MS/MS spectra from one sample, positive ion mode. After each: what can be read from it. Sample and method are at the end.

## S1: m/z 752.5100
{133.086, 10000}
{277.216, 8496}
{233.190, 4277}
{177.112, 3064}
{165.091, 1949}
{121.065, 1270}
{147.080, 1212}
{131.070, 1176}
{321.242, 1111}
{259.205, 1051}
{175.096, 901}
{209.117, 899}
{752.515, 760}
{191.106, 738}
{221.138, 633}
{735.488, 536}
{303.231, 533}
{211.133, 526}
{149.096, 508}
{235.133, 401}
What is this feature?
C38H74NO13+; most likely C38H70O13 as [M+NH4]+. No structure assigned. RT = 334 s.
Candidates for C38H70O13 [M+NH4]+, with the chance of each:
  CC(C)(C)CC(C)(C)c1ccc(OCCOCCOCCOCCOCCOCCOCCOCCOCCOCCOCCOCCO)cc1, p=0.48
  CCCCCCCCc1ccc(OCCOCCOCCOCCOCCOCCOCCOCCOCCOCCOCCOCCO)cc1, p=0.12
  not listed, p=0.40
Peak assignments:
  m/z 752.515 C38H74NO13+ precursor
  m/z 735.488 C38H71O13+ loss of NH3
  m/z 321.242 C20H33O3+
  m/z 303.231 C20H31O2+
  m/z 277.216 C18H29O2+
  m/z 259.205 C18H27O+
  m/z 235.133 C14H19O3+
  m/z 233.190 C16H25O+
  m/z 221.138 C10H21O5+
  m/z 211.133 C12H19O3+
  m/z 209.117 C12H17O3+
  m/z 191.106 C12H15O2+
  m/z 177.112 C8H17O4+
  m/z 175.096 C8H15O4+
  m/z 165.091 C10H13O2+
  m/z 149.096 C10H13O+
  m/z 147.080 C10H11O+
  m/z 133.086 C6H13O3+
  m/z 131.070 C6H11O3+
  m/z 121.065 C8H9O+

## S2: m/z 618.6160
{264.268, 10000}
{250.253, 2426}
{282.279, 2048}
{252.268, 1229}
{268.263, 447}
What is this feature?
Ion formula C41H80NO2+; adduct and structure open. Class: Sphingolipids. RT = 1500 s.
Peak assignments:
  m/z 282.279 C18H36NO+
  m/z 268.263 C17H34NO+
  m/z 264.268 C18H34N+
  m/z 252.268 C17H34N+
  m/z 250.253 C17H32N+

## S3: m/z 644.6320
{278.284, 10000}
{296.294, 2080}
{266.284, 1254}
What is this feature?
Ion formula C43H82NO2+; adduct and structure open. RT = 1483 s.
Peak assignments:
  m/z 296.294 C19H38NO+
  m/z 278.284 C19H36N+
  m/z 266.284 C18H36N+

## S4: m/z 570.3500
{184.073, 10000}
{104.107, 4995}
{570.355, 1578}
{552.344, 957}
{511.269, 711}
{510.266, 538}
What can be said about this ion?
Lipid LPC 22:5 (C30H52NO7P, [M+H]+); chains and positions are not fixed. RT = 440 s.
Peak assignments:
  m/z 570.355 C30H53NO7P+ precursor
  m/z 552.344 C30H51NO6P+ loss of H2O
  m/z 184.073 C5H15NO4P+
  m/z 104.107 C5H14NO+

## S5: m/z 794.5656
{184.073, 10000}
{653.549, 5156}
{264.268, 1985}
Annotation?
Ion formula C45H81NO8P+; adduct and structure open. Class: Glycerophospholipids. RT = 1275 s.
Peak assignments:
  m/z 653.549 C43H73O4+
  m/z 264.268 C18H34N+
  m/z 184.073 C5H15NO4P+

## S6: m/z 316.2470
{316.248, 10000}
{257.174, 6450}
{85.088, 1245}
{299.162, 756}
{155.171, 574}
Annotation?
Ion formula C17H34NO4+; adduct and structure open. RT = 208 s.
Peak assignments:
  m/z 316.248 C17H34NO4+ precursor
  m/z 257.174 C14H25O4+ loss of C3H9N

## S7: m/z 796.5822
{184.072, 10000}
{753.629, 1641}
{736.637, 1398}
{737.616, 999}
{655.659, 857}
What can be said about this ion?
Ion formula C45H83NO8P+; adduct and structure open. Class: Glycerophospholipids. RT = 1194 s.
Peak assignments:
  m/z 184.072 C5H15NO4P+

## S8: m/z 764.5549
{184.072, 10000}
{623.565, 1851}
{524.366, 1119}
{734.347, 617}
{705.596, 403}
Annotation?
Level 3: PC O-36:6 | C44H78NO7P | [M+H]+. RT = 1107 s.
Peak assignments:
  m/z 184.072 C5H15NO4P+

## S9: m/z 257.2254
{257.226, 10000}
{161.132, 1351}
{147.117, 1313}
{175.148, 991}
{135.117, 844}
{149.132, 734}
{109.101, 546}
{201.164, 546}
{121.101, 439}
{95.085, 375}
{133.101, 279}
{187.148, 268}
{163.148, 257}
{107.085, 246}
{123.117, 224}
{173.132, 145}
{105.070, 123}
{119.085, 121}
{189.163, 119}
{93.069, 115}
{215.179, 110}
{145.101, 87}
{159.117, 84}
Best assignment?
Ion formula C19H29+; adduct and structure open. Class: Steroids and steroid derivatives. RT = 1767 s.
Peak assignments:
  m/z 257.226 C19H29+ precursor
  m/z 215.179 C16H23+ loss of C3H6
  m/z 201.164 C15H21+ loss of C4H8
  m/z 189.163 C14H21+ loss of C5H8
  m/z 187.148 C14H19+ loss of C5H10
  m/z 175.148 C13H19+ loss of C6H10
  m/z 173.132 C13H17+ loss of C6H12
  m/z 163.148 C12H19+ loss of C7H10
  m/z 161.132 C12H17+ loss of C7H12
  m/z 159.117 C12H15+ loss of C7H14
  m/z 149.132 C11H17+
  m/z 147.117 C11H15+
  m/z 145.101 C11H13+
  m/z 135.117 C10H15+
  m/z 133.101 C10H13+
  m/z 123.117 C9H15+
  m/z 121.101 C9H13+
  m/z 119.085 C9H11+
  m/z 109.101 C8H13+
  m/z 107.085 C8H11+
  m/z 105.070 C8H9+
  m/z 95.085 C7H11+
  m/z 93.069 C7H9+

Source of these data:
Organism: Homo sapiens
MS platform: LTQ Velos ETD
Method: LC-MS/MS lipidomics, positive mode
Material: blood plasma
Project: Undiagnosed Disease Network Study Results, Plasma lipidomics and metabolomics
